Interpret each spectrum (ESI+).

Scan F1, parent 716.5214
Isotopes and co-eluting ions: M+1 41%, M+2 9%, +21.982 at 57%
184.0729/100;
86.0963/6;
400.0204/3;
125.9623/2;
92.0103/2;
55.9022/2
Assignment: The ion is C39H75NO8P+. Confidence 0.99. It comes off at 1072 s. Collision energy 30.

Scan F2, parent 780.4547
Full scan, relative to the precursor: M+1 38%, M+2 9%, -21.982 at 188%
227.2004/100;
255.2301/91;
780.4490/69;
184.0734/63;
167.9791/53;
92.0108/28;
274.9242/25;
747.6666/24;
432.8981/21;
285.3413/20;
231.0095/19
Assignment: No annotation. It comes off at 1073 s. Collision energy 30.

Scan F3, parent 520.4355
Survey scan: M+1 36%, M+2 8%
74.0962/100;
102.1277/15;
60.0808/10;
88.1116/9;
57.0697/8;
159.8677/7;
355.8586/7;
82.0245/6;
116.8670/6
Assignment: Best ion formula, uncertain: C32H58NO4+. Confidence 0.65. It comes off at 1074 s. Collision energy 30.

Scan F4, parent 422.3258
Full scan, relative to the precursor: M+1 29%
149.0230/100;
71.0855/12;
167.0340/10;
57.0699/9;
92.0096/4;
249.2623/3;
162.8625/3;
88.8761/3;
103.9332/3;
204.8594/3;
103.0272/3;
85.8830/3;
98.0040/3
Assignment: Main product ions: 167.0340 C8H7O4+, 149.0230 C8H5O3+, 71.0855 C5H11+, 57.0699 C4H9+. C25H44NO4+; most likely C25H40O4 as [M+NH4]+. No structure assigned. Likely class: Benzene and substituted derivatives. Confidence 0.93. It comes off at 1074 s. Collision energy 30.

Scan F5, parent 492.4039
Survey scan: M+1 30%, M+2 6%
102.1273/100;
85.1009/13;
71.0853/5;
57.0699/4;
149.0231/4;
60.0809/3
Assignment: Best ion formula, uncertain: C30H54NO4+. Confidence 0.81. It comes off at 1077 s. Collision energy 30.

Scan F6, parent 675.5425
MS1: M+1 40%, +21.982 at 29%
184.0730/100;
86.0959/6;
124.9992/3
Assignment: Peaks explained: 184.0730 C5H15NO4P+, 86.0959 C5H12N+. SM 32:1;O2, C37H75N2O6P, [M+H]+; sphingomyelin by its class-specific fragments. It comes off at 1077 s. Collision energy 30.

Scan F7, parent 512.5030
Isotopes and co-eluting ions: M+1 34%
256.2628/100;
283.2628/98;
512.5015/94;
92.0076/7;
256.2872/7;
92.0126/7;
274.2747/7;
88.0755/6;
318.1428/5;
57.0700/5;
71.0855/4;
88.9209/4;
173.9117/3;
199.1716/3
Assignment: Peaks explained: 283.2628 C18H35O2+, 256.2628 C16H34NO+, 88.0755 C4H10NO+, 57.0700 C4H9+. The ion is C32H66NO3+. Confidence 0.99. It comes off at 1078 s. Collision energy 30.

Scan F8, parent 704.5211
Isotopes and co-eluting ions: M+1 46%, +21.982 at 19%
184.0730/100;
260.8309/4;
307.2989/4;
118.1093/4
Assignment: C38H75NO8P+; most likely C38H74NO8P as [M+H]+. No structure assigned. Likely class: Glycerophospholipids. Confidence 0.91. It comes off at 1078 s. Collision energy 30.

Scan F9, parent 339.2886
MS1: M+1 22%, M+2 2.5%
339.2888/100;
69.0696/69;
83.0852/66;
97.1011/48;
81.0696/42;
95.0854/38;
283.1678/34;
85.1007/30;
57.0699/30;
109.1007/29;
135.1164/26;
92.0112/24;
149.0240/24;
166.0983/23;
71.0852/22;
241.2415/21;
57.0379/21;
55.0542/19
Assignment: The ion is C21H39O3+. Confidence 1.00. It comes off at 1080 s. Collision energy 30.

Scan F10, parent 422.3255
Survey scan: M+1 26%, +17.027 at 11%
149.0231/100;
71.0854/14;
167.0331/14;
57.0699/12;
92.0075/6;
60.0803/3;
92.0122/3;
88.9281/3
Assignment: C25H44NO4+; most likely C25H40O4 as [M+NH4]+. No structure assigned. Likely class: Benzene and substituted derivatives. Confidence 0.94. It comes off at 1080 s. Collision energy 30.

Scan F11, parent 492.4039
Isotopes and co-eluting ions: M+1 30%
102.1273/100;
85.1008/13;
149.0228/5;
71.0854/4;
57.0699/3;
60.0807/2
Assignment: Fragments: 149.0228 C8H5O3+, 85.1008 C6H13+. Best ion formula, uncertain: C30H54NO4+. Confidence 0.81. It comes off at 1083 s. Collision energy 30.

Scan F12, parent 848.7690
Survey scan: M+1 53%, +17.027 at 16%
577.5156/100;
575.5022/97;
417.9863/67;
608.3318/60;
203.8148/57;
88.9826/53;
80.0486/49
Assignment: The ion is C53H102NO6+. Likely class: Glycerolipids. Confidence 0.90. It comes off at 1084 s. Collision energy 30.

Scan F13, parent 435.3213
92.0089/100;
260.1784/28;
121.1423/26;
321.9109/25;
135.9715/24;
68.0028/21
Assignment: No confident match or formula. It comes off at 1084 s. Collision energy 30.

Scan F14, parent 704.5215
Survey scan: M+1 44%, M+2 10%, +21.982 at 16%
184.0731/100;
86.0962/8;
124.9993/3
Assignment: Lipid PC 30:1 (C38H74NO8P, [M+H]+); chains and positions are not fixed. Confidence 0.99. It comes off at 1085 s. Collision energy 30.

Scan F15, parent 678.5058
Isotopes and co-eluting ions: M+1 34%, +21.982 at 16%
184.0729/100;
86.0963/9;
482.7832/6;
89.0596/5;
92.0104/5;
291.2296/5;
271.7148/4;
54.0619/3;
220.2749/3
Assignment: Fragments: 184.0729 C5H15NO4P+, 86.0963 C5H12N+. Level 3: PC 28:0 | C36H72NO8P | [M+H]+. It comes off at 1085 s. Collision energy 30.

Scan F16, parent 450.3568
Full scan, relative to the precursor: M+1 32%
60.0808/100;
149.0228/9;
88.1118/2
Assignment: Best ion formula, uncertain: C27H48NO4+. Confidence 0.56. It comes off at 1086 s. Collision energy 30.

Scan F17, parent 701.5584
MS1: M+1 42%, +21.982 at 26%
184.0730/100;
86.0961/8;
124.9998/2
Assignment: SM 34:2;O2, C39H77N2O6P, [M+H]+; sphingomyelin by its class-specific fragments. It comes off at 1086 s. Collision energy 30.

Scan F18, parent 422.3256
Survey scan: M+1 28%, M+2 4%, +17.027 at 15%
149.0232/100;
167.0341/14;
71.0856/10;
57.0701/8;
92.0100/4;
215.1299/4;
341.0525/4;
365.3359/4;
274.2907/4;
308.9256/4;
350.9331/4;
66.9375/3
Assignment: Peaks explained: 167.0341 C8H7O4+, 149.0232 C8H5O3+, 71.0856 C5H11+. C25H44NO4+; most likely C25H40O4 as [M+NH4]+. No structure assigned. Confidence 0.92. It comes off at 1087 s. Collision energy 30.

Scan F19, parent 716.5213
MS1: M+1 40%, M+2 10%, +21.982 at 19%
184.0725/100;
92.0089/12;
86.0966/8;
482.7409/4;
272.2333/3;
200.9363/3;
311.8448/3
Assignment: Assigned ions: 184.0725 C5H15NO4P+, 86.0966 C5H12N+. The ion is C39H75NO8P+. Confidence 0.99. It comes off at 1087 s. Collision energy 30.

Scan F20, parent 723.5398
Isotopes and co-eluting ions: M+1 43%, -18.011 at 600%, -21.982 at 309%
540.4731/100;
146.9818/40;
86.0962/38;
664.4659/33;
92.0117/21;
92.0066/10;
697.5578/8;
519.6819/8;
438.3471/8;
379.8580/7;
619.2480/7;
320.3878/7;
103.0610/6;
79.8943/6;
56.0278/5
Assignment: Peaks explained: 540.4731 C34H63NNaO2+, 146.9818 C2H5NaO4P+. Lipid SM 34:2;O2 (C39H77N2O6P, [M+Na]+); chains and positions are not fixed. Confidence 0.95. It comes off at 1087 s. Collision energy 30.

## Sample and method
Sample origin: Mus musculus
MS platform: Thermo Q Exactive Orbitrap
This injection: treatment: branched-chain fatty acid mix (iso-FA 16:0, iso-FA 17:0, anteiso-FA 17:0); genotype: wild type; time: 96 h; strain: 3T3-L1; dose: 100 uM; material: differentiated adipocytes (cultured cells)
Title: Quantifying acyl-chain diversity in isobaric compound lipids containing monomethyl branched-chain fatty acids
